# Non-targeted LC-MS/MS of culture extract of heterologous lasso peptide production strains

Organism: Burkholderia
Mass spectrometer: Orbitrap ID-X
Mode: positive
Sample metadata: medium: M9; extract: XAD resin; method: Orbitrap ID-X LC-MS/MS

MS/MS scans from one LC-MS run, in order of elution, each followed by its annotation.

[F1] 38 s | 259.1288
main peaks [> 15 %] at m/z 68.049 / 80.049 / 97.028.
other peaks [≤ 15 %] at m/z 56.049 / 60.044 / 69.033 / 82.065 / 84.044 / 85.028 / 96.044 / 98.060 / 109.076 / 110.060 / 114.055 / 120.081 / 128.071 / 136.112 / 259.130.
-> Likely formula C11H18N2O5 ([M+H]+, ion C11H19N2O5+).
Fragment ions: 56.049: C3H6N+; 60.044: C2H6NO+; 68.049: C4H6N+; 69.033: C4H5O+; 80.049: C5H6N+; 82.065: C5H8N+; 84.044: C4H6NO+; 85.028: C4H5O2+; 96.044: C5H6NO+; 97.028: C5H5O2+; 98.060: C5H8NO+; 109.076: C6H9N2+; 110.060: C6H8NO+; 114.055: C5H8NO2+; 120.081: C8H10N+; 128.071: C6H10NO2+; 136.112: C9H14N+; 259.130: C11H19N2O5+ precursor

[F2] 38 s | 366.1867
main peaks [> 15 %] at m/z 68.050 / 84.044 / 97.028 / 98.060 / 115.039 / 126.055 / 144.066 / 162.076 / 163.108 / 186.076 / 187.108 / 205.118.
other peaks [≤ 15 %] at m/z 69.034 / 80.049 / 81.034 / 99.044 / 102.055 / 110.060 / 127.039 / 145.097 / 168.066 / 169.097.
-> Likely formula C14H27N3O8 ([M+H]+, ion C14H28N3O8+). Class: Organooxygen compounds.
Fragment ions: 68.050: C4H6N+; 69.034: C4H5O+; 80.049: C5H6N+; 81.034: C5H5O+; 84.044: C4H6NO+; 97.028: C5H5O2+; 98.060: C5H8NO+; 99.044: C5H7O2+; 102.055: C4H8NO2+; 110.060: C6H8NO+; 115.039: C5H7O3+; 126.055: C6H8NO2+; 127.039: C6H7O3+; 144.066: C6H10NO3+; 145.097: C6H13N2O2+; 162.076: C6H12NO4+; 163.108: C6H15N2O3+; 168.066: C8H10NO3+; 169.097: C8H13N2O2+; 186.076: C8H12NO4+; 187.108: C8H15N2O3+; 205.118: C8H17N2O4+

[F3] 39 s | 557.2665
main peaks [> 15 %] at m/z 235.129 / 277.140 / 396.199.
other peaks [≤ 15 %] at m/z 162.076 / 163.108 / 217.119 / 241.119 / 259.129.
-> Likely formula C21H40N4O13 ([M+H]+, ion C21H41N4O13+). Class: Organooxygen compounds.
Fragment ions: 162.076: C6H12NO4+; 163.108: C6H15N2O3+; 217.119: C9H17N2O4+; 235.129: C9H19N2O5+; 241.119: C11H17N2O4+; 259.129: C11H19N2O5+; 277.140: C11H21N2O6+

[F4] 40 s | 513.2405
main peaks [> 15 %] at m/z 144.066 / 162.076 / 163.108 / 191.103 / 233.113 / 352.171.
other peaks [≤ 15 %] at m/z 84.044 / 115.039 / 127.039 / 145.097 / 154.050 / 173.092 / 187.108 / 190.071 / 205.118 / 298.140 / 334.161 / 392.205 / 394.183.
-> Likely formula C19H36N4O12 ([M+H]+, ion C19H37N4O12+). Class: Organooxygen compounds.
Fragment ions: 84.044: C4H6NO+; 115.039: C5H7O3+; 127.039: C6H7O3+; 144.066: C6H10NO3+; 145.097: C6H13N2O2+; 154.050: C7H8NO3+; 162.076: C6H12NO4+; 163.108: C6H15N2O3+; 173.092: C7H13N2O3+; 187.108: C8H15N2O3+; 190.071: C7H12NO5+; 191.103: C7H15N2O4+; 205.118: C8H17N2O4+; 233.113: C9H17N2O5+; 334.161: C13H24N3O7+; 352.171: C13H26N3O8+; 394.183: C15H28N3O9+

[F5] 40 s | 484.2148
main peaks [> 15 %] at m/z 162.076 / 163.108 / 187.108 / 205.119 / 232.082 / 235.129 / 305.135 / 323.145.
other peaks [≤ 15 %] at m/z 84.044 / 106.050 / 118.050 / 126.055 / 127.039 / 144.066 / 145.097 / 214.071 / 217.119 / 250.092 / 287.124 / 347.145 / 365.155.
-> Likely formula C18H33N3O12 ([M+H]+, ion C18H34N3O12+). Class: Organooxygen compounds.
Fragment ions: 84.044: C4H6NO+; 106.050: C3H8NO3+; 118.050: C4H8NO3+; 126.055: C6H8NO2+; 127.039: C6H7O3+; 144.066: C6H10NO3+; 145.097: C6H13N2O2+; 162.076: C6H12NO4+; 163.108: C6H15N2O3+; 187.108: C8H15N2O3+; 205.119: C8H17N2O4+; 214.071: C9H12NO5+; 217.119: C9H17N2O4+; 232.082: C9H14NO6+; 235.129: C9H19N2O5+; 250.092: C9H16NO7+; 287.124: C12H19N2O6+; 305.135: C12H21N2O7+; 323.145: C12H23N2O8+; 347.145: C14H23N2O8+; 365.155: C14H25N2O9+

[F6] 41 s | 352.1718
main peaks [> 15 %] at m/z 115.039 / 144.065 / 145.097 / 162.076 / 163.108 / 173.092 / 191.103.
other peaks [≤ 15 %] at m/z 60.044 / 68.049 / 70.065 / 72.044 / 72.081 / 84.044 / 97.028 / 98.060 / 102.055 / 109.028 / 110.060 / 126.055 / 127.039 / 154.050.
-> Likely formula C13H25N3O8 ([M+H]+, ion C13H26N3O8+). Class: Organooxygen compounds.
Fragment ions: 60.044: C2H6NO+; 68.049: C4H6N+; 70.065: C4H8N+; 72.044: C3H6NO+; 72.081: C4H10N+; 84.044: C4H6NO+; 97.028: C5H5O2+; 98.060: C5H8NO+; 102.055: C4H8NO2+; 109.028: C6H5O2+; 110.060: C6H8NO+; 115.039: C5H7O3+; 126.055: C6H8NO2+; 127.039: C6H7O3+; 144.065: C6H10NO3+; 145.097: C6H13N2O2+; 154.050: C7H8NO3+; 162.076: C6H12NO4+; 163.108: C6H15N2O3+; 173.092: C7H13N2O3+; 191.103: C7H15N2O4+

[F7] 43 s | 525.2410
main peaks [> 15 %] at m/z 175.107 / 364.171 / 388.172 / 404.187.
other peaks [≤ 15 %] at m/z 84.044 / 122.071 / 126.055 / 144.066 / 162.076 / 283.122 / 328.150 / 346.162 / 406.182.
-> Composition C20H37N4O12+; not identified further. Another ion of the same compound would help confirm this.
Fragment ions: 84.044: C4H6NO+; 122.071: C6H8N3+; 126.055: C6H8NO2+; 144.066: C6H10NO3+; 162.076: C6H12NO4+; 175.107: C7H15N2O3+; 328.150: C14H22N3O6+; 364.171: C14H26N3O8+; 388.172: C18H28O9+•; 404.187: C13H30N3O11+; 406.182: C16H28N3O9+

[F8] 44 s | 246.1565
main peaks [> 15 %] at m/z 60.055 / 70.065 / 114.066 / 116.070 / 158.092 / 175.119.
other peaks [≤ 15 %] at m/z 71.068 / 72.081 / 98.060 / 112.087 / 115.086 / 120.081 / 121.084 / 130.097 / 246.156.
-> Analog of 2-(2-amino-5-carbamimidamidopentanamido)-3-methylpentanoic acid (CCC(C)C(NC(=O)C(N)CCCN=C(N)N)C(=O)O); mass difference -42.0470, -C3H6. 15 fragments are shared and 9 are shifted. So [M+H]+ of C9H19N5O3. The link is tentative.
Fragment ions: 70.065: C4H8N+; 72.081: C4H10N+; 98.060: C5H8NO+; 112.087: C5H10N3+; 114.066: C4H8N3O+; 115.086: C5H11N2O+; 116.070: C5H10NO2+; 130.097: C5H12N3O+; 158.092: C6H12N3O2+ (loss of C3H8N2O); 175.119: C6H15N4O2+ (loss of C3H5NO); 246.156: C9H20N5O3+ precursor

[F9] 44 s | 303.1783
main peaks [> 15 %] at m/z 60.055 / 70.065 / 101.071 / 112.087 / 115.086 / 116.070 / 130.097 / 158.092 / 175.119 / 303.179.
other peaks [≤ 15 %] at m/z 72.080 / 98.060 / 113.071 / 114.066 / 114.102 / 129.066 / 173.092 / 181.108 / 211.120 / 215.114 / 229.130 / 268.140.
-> Composition C11H23N6O4+; not identified further. Class: Polypeptides.
Fragment ions: 70.065: C4H8N+; 72.080: C4H10N+; 98.060: C5H8NO+; 101.071: C4H9N2O+; 112.087: C5H10N3+; 113.071: C5H9N2O+; 114.066: C4H8N3O+; 114.102: C5H12N3+; 115.086: C5H11N2O+; 116.070: C5H10NO2+; 129.066: C5H9N2O2+; 130.097: C5H12N3O+; 158.092: C6H12N3O2+; 173.092: C7H13N2O3+; 175.119: C6H15N4O2+; 181.108: C8H13N4O+; 211.120: C9H15N4O2+ (loss of C2H8N2O2); 215.114: C8H15N4O3+ (loss of C3H8N2O); 229.130: C9H17N4O3+ (loss of C2H6N2O); 268.140: C11H18N5O3+ (loss of H2O + NH3); 303.179: C11H23N6O4+ precursor

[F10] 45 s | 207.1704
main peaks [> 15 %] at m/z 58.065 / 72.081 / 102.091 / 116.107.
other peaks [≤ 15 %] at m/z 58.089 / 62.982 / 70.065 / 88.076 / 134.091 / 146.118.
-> Composition C9H23N2O3+; not identified further. Class: Organonitrogen compounds.
Fragment ions: 58.065: C3H8N+; 70.065: C4H8N+; 72.081: C4H10N+; 88.076: C4H10NO+; 102.091: C5H12NO+; 116.107: C6H14NO+ (loss of C3H9NO2); 146.118: C7H16NO2+ (loss of C2H7NO)

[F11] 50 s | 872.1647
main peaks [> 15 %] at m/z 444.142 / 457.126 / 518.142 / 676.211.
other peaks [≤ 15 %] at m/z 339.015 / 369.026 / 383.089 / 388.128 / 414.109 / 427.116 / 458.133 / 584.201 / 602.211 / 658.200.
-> Unknown.

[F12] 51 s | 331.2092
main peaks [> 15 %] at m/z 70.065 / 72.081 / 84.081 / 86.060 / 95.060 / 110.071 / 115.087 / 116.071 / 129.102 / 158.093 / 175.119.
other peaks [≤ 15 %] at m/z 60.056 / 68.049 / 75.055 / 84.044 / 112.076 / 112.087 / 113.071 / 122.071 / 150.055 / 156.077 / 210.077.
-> Likely formula C13H26N6O4 ([M+H]+, ion C13H27N6O4+).
Fragment ions: 68.049: C4H6N+; 70.065: C4H8N+; 72.081: C4H10N+; 75.055: C2H7N2O+; 84.044: C4H6NO+; 84.081: C5H10N+; 86.060: C4H8NO+; 95.060: C5H7N2+; 110.071: C5H8N3+; 112.087: C5H10N3+; 113.071: C5H9N2O+; 115.087: C5H11N2O+; 116.071: C5H10NO2+; 122.071: C6H8N3+; 129.102: C6H13N2O+; 150.055: C8H8NO2+; 156.077: C6H10N3O2+; 158.093: C6H12N3O2+; 175.119: C6H15N4O2+
